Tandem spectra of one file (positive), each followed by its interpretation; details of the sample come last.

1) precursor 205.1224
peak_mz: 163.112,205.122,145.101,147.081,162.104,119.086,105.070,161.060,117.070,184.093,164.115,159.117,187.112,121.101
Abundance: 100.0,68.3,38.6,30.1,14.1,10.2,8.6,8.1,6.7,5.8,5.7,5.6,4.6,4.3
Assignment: Ion formula C13H17O2+; adduct and structure open. Confidence 1.00. Retention 3.9 min.
Peaks:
- m/z 105.070 C8H9+
- m/z 117.070 C9H9+ (loss of C4H8O2)
- m/z 119.086 C9H11+ (loss of C4H6O2)
- m/z 121.101 C9H13+ (loss of C4H4O2)
- m/z 145.101 C11H13+ (loss of C2H4O2)
- m/z 147.081 C10H11O+ (loss of C3H6O)
- m/z 159.117 C12H15+ (loss of CH2O2)
- m/z 161.060 C10H9O2+ (loss of C3H8)
- m/z 162.104 C11H14O+•
- m/z 163.112 C11H15O+ (loss of C2H2O)
- m/z 187.112 C13H15O+ (loss of H2O)
- m/z 205.122 C13H17O2+ precursor

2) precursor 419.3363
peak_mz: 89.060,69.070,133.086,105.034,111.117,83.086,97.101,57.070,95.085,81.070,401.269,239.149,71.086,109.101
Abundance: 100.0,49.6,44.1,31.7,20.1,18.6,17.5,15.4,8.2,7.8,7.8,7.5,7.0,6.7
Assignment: Ion formula probably C23H47O6+. Confidence 0.81. Retention 5.3 min.
Peaks:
- m/z 57.070 C4H9+
- m/z 69.070 C5H9+
- m/z 71.086 C5H11+
- m/z 81.070 C6H9+
- m/z 83.086 C6H11+
- m/z 95.085 C7H11+
- m/z 97.101 C7H13+
- m/z 105.034 C7H5O+
- m/z 109.101 C8H13+
- m/z 111.117 C8H15+
- m/z 239.149 C10H23O6+

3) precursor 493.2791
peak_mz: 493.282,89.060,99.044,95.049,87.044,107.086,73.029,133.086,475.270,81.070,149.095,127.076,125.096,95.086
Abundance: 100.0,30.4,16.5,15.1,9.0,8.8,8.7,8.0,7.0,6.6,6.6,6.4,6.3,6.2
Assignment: Ion formula probably C27H41O8+. Confidence 0.87. Retention 3.8 min.
Peaks:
- m/z 73.029 C3H5O2+
- m/z 81.070 C6H9+
- m/z 87.044 C4H7O2+
- m/z 95.049 C6H7O+
- m/z 95.086 C7H11+
- m/z 99.044 C5H7O2+
- m/z 107.086 C8H11+
- m/z 125.096 C8H13O+
- m/z 127.076 C7H11O2+
- m/z 475.270 C27H39O7+ (loss of H2O)
- m/z 493.282 C27H41O8+ precursor

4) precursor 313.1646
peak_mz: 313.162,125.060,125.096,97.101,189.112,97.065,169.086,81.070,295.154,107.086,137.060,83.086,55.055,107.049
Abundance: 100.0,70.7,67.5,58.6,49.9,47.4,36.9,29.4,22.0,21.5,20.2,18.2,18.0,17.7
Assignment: No annotation. Retention 3.8 min.

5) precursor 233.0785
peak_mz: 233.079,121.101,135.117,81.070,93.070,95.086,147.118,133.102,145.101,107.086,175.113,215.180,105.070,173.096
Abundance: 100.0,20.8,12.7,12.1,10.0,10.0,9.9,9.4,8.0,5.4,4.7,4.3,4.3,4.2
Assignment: Ion C11H14NaO4+, likely [M+Na]+ of C11H14O4; structure open. Confidence 0.90. Retention 5.1 min.
Peaks:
- m/z 81.070 C6H9+
- m/z 93.070 C7H9+
- m/z 95.086 C7H11+
- m/z 105.070 C8H9+
- m/z 107.086 C8H11+
- m/z 121.101 C9H13+
- m/z 233.079 C11H14NaO4+ precursor

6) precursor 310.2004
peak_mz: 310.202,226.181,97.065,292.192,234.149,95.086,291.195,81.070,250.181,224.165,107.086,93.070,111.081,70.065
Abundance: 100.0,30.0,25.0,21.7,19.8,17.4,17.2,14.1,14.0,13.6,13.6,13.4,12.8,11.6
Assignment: Level 4: C17H28NO4+. Retention 4.6 min.
Peaks:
- m/z 70.065 C4H8N+
- m/z 81.070 C6H9+
- m/z 93.070 C7H9+
- m/z 95.086 C7H11+
- m/z 97.065 C6H9O+
- m/z 107.086 C8H11+
- m/z 111.081 C7H11O+
- m/z 224.165 C13H22NO2+ (loss of C4H6O2)
- m/z 226.181 C13H24NO2+ (loss of C4H4O2)
- m/z 234.149 C14H20NO2+ (loss of C3H8O2)
- m/z 250.181 C15H24NO2+ (loss of C2H4O2)
- m/z 292.192 C17H26NO3+ (loss of H2O)
- m/z 310.202 C17H28NO4+ precursor

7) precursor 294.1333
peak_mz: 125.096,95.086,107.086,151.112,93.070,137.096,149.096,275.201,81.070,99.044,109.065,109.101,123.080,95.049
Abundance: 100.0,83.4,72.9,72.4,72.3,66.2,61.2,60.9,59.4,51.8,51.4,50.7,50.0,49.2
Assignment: Ion formula C15H20NO5+; adduct and structure open. Confidence 0.91. Retention 3.7 min.
Peaks:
- m/z 81.070 C6H9+
- m/z 93.070 C7H9+
- m/z 95.049 C6H7O+
- m/z 95.086 C7H11+
- m/z 99.044 C5H7O2+
- m/z 107.086 C8H11+
- m/z 109.065 C7H9O+
- m/z 109.101 C8H13+
- m/z 123.080 C8H11O+
- m/z 125.096 C8H13O+
- m/z 137.096 C9H13O+
- m/z 149.096 C10H13O+
- m/z 151.112 C10H15O+

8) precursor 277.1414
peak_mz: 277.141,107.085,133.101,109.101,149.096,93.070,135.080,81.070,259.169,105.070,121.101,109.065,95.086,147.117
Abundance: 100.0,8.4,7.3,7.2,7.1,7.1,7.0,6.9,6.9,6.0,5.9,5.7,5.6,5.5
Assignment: Ion formula C14H22NaO4+; adduct and structure open. Another ion of the same compound would help confirm this. Confidence 0.97. Retention 3.7 min.
Peaks:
- m/z 81.070 C6H9+
- m/z 93.070 C7H9+
- m/z 95.086 C7H11+
- m/z 105.070 C8H9+
- m/z 107.085 C8H11+
- m/z 109.065 C7H9O+
- m/z 109.101 C8H13+
- m/z 121.101 C9H13+
- m/z 133.101 C10H13+
- m/z 135.080 C9H11O+
- m/z 147.117 C11H15+
- m/z 149.096 C10H13O+
- m/z 277.141 C14H22NaO4+ precursor

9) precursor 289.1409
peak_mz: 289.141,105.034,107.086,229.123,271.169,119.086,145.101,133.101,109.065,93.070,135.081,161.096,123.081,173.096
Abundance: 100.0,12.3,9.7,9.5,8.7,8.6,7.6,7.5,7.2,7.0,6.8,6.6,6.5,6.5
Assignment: Ion C15H22NaO4+, likely [M+Na]+ of C15H22O4; structure open. Confidence 0.94. Retention 4.0 min.
Peaks:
- m/z 93.070 C7H9+
- m/z 105.034 C7H5O+
- m/z 107.086 C8H11+
- m/z 109.065 C7H9O+
- m/z 119.086 C9H11+
- m/z 123.081 C8H11O+
- m/z 133.101 C10H13+
- m/z 135.081 C9H11O+
- m/z 145.101 C11H13+
- m/z 161.096 C11H13O+
- m/z 173.096 C12H13O+
- m/z 229.123 C15H17O2+ (loss of H5NaO2)
- m/z 289.141 C15H22NaO4+ precursor

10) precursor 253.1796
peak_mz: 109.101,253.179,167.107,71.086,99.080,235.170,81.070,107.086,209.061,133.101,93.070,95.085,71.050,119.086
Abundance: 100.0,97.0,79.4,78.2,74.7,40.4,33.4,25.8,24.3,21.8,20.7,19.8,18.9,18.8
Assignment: Ion formula C15H25O3+; adduct and structure open. Confidence 1.00. Retention 4.5 min.
Peaks:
- m/z 71.050 C4H7O+
- m/z 71.086 C5H11+
- m/z 81.070 C6H9+
- m/z 93.070 C7H9+
- m/z 95.085 C7H11+
- m/z 99.080 C6H11O+
- m/z 107.086 C8H11+
- m/z 109.101 C8H13+
- m/z 119.086 C9H11+
- m/z 133.101 C10H13+
- m/z 167.107 C10H15O2+ (loss of C5H10O)
- m/z 235.170 C15H23O2+ (loss of H2O)
- m/z 253.179 C15H25O3+ precursor

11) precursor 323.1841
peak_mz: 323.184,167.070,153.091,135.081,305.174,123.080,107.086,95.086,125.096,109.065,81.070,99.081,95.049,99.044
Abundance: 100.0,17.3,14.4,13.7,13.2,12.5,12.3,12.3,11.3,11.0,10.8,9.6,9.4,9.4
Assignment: Ion formula probably C18H27O5+. Another ion of the same compound would help confirm this. Confidence 0.69. Retention 4.1 min.
Peaks:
- m/z 81.070 C6H9+
- m/z 95.049 C6H7O+
- m/z 95.086 C7H11+
- m/z 99.044 C5H7O2+
- m/z 99.081 C6H11O+
- m/z 107.086 C8H11+
- m/z 109.065 C7H9O+
- m/z 123.080 C8H11O+
- m/z 125.096 C8H13O+
- m/z 135.081 C9H11O+
- m/z 153.091 C9H13O2+
- m/z 167.070 C9H11O3+
- m/z 305.174 C18H25O4+ (loss of H2O)
- m/z 323.184 C18H27O5+ precursor

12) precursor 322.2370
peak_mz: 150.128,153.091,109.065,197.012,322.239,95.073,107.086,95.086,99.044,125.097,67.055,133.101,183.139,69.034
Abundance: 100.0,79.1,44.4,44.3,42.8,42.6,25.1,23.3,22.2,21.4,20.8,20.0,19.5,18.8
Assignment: Ion formula C19H32NO3+; adduct and structure open. Confidence 1.00. Retention 4.7 min.
Peaks:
- m/z 67.055 C5H7+
- m/z 69.034 C4H5O+
- m/z 95.086 C7H11+
- m/z 99.044 C5H7O2+
- m/z 107.086 C8H11+
- m/z 109.065 C7H9O+
- m/z 125.097 C8H13O+
- m/z 133.101 C10H13+
- m/z 150.128 C10H16N+
- m/z 153.091 C9H13O2+
- m/z 183.139 C11H19O2+
- m/z 322.239 C19H32NO3+ precursor

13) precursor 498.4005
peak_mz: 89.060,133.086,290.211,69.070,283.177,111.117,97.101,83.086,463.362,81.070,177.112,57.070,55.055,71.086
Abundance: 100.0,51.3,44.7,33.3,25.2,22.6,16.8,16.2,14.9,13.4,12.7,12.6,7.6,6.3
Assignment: Ion C25H56NO8+, likely [M+NH4]+ of C25H52O8; structure open. Confidence 0.97. Retention 5.2 min.
Peaks:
- m/z 55.055 C4H7+
- m/z 57.070 C4H9+
- m/z 69.070 C5H9+
- m/z 71.086 C5H11+
- m/z 81.070 C6H9+
- m/z 83.086 C6H11+
- m/z 89.060 C4H9O2+
- m/z 97.101 C7H13+
- m/z 111.117 C8H15+
- m/z 133.086 C6H13O3+
- m/z 177.112 C8H17O4+
- m/z 283.177 C12H27O7+
- m/z 463.362 C25H51O7+ (loss of H2O + NH3)
Ranked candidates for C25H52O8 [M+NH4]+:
- CCCCCCCCCCCC(O)COCCOCCOCCOCCOCCOCCO (in silico) 0.08
- CCCCCCCCCCC(O)CCOCCOCCOCCOCCOCCOCCO (in silico) 0.05
- not listed 0.87

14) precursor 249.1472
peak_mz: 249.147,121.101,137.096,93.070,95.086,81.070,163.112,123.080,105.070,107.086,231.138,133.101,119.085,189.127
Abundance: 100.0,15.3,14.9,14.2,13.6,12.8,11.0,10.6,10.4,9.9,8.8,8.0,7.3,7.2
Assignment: No annotation. Retention 4.4 min.

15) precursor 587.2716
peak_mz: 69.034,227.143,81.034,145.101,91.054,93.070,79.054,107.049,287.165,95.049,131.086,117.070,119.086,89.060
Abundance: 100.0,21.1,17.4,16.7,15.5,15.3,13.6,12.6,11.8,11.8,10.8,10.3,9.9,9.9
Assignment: Ion formula C28H43O13+; adduct and structure open. Confidence 0.95. Retention 4.4 min.
Peaks:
- m/z 69.034 C4H5O+
- m/z 79.054 C6H7+
- m/z 81.034 C5H5O+
- m/z 89.060 C4H9O2+
- m/z 91.054 C7H7+
- m/z 93.070 C7H9+
- m/z 95.049 C6H7O+
- m/z 107.049 C7H7O+
- m/z 117.070 C9H9+
- m/z 119.086 C9H11+
- m/z 131.086 C10H11+
- m/z 145.101 C11H13+
- m/z 227.143 C16H19O+
- m/z 287.165 C18H23O3+

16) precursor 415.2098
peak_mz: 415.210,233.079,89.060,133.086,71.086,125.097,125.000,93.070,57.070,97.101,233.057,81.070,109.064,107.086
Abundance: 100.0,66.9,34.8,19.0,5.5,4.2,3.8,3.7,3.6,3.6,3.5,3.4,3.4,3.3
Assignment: Ion formula C22H32NaO6+; adduct and structure open. Confidence 0.94. Retention 5.2 min.
Peaks:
- m/z 57.070 C4H9+
- m/z 71.086 C5H11+
- m/z 81.070 C6H9+
- m/z 93.070 C7H9+
- m/z 97.101 C7H13+
- m/z 107.086 C8H11+
- m/z 109.064 C7H9O+
- m/z 125.097 C8H13O+
- m/z 233.079 C11H14NaO4+
- m/z 415.210 C22H32NaO6+ precursor

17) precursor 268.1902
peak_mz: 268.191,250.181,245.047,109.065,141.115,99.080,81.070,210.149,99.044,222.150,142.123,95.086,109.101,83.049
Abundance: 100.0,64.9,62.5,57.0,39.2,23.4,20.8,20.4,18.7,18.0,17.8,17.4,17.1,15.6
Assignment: Ion formula C15H26NO3+; adduct and structure open. Confidence 0.96. Retention 4.8 min.
Peaks:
- m/z 81.070 C6H9+
- m/z 83.049 C5H7O+
- m/z 95.086 C7H11+
- m/z 99.044 C5H7O2+
- m/z 99.080 C6H11O+
- m/z 109.065 C7H9O+
- m/z 109.101 C8H13+
- m/z 142.123 C8H16NO+
- m/z 210.149 C12H20NO2+ (loss of C3H6O)
- m/z 222.150 C13H20NO2+ (loss of C2H6O)
- m/z 250.181 C15H24NO2+ (loss of H2O)
- m/z 268.191 C15H26NO3+ precursor

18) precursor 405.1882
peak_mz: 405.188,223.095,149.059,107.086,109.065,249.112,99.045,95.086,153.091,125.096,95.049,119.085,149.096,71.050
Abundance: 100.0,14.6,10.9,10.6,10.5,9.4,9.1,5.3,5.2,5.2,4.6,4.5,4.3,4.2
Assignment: Ion C20H30NaO7+, likely [M+Na]+ of C20H30O7; structure open. Confidence 0.93. Retention 4.1 min.
Peaks:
- m/z 71.050 C4H7O+
- m/z 95.049 C6H7O+
- m/z 95.086 C7H11+
- m/z 99.045 C5H7O2+
- m/z 107.086 C8H11+
- m/z 109.065 C7H9O+
- m/z 119.085 C9H11+
- m/z 125.096 C8H13O+
- m/z 149.096 C10H13O+
- m/z 153.091 C9H13O2+
- m/z 223.095 C10H16NaO4+
- m/z 249.112 C14H17O4+
- m/z 405.188 C20H30NaO7+ precursor

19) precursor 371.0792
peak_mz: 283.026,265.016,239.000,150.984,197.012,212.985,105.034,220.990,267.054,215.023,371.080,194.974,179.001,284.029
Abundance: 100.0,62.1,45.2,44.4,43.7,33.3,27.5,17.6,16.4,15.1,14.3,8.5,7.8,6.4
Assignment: Unassigned. Retention 3.4 min.

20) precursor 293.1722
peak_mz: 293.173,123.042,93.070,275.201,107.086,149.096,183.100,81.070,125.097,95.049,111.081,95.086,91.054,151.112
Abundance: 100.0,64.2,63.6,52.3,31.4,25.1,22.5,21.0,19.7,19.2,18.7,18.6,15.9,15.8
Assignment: Ion formula C15H26NaO4+; adduct and structure open. Another ion of the same compound would help confirm this. Confidence 0.97. Retention 5.1 min.
Peaks:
- m/z 81.070 C6H9+
- m/z 91.054 C7H7+
- m/z 93.070 C7H9+
- m/z 95.049 C6H7O+
- m/z 95.086 C7H11+
- m/z 107.086 C8H11+
- m/z 111.081 C7H11O+
- m/z 123.042 C5H8NaO2+
- m/z 125.097 C8H13O+
- m/z 149.096 C10H13O+
- m/z 151.112 C10H15O+
- m/z 183.100 C8H16NaO3+
- m/z 293.173 C15H26NaO4+ precursor

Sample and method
Acquired on: Q Exactive
Run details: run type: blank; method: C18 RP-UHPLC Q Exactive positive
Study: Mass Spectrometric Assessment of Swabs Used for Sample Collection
Keywords: Swab, metabolomics, GNPS, feces
MassIVE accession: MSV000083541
